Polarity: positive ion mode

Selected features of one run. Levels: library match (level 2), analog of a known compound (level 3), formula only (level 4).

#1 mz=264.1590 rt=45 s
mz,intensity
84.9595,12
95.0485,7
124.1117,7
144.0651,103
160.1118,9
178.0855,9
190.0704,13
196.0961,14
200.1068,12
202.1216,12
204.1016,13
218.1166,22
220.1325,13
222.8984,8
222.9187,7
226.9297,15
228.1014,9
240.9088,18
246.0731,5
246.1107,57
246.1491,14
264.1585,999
Ion formula C15H22NO3+; adduct and structure open.

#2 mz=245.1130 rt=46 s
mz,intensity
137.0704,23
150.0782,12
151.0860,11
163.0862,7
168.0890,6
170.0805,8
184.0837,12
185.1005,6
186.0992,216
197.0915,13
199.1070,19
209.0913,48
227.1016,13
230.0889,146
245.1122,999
Ion formula C10H17N2O5+; adduct and structure open.

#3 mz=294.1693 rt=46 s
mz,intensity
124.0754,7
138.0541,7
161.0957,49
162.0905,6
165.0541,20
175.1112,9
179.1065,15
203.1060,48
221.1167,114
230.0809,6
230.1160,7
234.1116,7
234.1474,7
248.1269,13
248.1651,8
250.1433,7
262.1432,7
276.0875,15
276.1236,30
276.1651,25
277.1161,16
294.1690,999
Ion formula C16H24NO4+; adduct and structure open.

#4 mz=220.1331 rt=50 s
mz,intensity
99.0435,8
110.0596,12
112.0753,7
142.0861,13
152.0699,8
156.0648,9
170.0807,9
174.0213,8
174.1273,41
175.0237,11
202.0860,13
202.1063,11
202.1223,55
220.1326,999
Ion formula C13H18NO2+; adduct and structure open.

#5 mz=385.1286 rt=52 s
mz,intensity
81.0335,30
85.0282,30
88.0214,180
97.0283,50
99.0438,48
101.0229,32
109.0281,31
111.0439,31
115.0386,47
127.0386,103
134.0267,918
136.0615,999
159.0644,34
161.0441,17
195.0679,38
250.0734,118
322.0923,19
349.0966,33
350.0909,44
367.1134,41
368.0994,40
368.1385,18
S-adenosylhomocysteine, C14H20N6O5S, [M+H]+, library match (level 2). SMILES Nc1ncnc2c1ncn2C1OC(CSCCC(N)C(=O)O)C(O)C1O

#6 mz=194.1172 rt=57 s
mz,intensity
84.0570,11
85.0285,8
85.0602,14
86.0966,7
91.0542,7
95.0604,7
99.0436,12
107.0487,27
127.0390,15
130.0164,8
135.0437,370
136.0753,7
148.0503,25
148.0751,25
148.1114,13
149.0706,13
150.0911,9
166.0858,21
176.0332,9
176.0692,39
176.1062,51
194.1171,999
Ion formula C11H16NO2+; adduct and structure open.

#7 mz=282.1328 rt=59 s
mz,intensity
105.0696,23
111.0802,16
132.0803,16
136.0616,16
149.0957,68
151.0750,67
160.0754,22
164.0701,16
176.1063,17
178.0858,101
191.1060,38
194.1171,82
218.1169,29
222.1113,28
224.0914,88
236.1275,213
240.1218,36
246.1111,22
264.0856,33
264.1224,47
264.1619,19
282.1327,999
C14H20NO5+; most likely C14H19NO5 as [M+H]+. No structure assigned.
Structure candidates for C14H19NO5 [M+H]+, most likely first: 22% CC(=O)C=CC=C(C)C1CNC(C(=O)O)C1CC(=O)O (in silico); 78% other

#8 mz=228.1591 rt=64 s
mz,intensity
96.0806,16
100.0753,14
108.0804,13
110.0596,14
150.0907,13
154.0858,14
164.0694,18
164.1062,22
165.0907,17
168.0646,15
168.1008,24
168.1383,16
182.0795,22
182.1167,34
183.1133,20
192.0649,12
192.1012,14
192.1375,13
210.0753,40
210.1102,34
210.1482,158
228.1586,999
Ion formula C12H22NO3+; adduct and structure open.

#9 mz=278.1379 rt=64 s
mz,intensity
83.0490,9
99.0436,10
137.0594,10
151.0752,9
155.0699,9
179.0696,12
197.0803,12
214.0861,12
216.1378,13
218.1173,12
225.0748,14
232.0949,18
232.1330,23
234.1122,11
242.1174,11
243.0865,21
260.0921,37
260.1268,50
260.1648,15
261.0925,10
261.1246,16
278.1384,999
Ion formula C15H20NO4+; adduct and structure open.

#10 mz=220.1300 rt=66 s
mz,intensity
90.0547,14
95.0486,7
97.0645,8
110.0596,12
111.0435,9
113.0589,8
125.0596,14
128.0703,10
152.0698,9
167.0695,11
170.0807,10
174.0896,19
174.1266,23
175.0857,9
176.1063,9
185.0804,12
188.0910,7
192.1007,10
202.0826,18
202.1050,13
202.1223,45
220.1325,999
Ion formula C13H18NO2+; adduct and structure open.

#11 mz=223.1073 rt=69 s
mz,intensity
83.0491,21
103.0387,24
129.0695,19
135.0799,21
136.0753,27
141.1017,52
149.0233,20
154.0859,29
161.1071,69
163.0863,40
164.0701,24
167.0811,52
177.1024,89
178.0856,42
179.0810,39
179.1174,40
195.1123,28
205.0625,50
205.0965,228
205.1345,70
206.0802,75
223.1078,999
Ion formula C11H15N2O3+; adduct and structure open.

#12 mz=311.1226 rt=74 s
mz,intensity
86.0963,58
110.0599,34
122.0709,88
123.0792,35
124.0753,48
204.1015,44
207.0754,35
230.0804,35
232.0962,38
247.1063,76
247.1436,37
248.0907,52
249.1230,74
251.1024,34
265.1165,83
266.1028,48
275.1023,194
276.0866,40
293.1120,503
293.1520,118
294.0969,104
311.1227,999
C14H19N2O6+; most likely C14H18N2O6 as [M+H]+. No structure assigned.
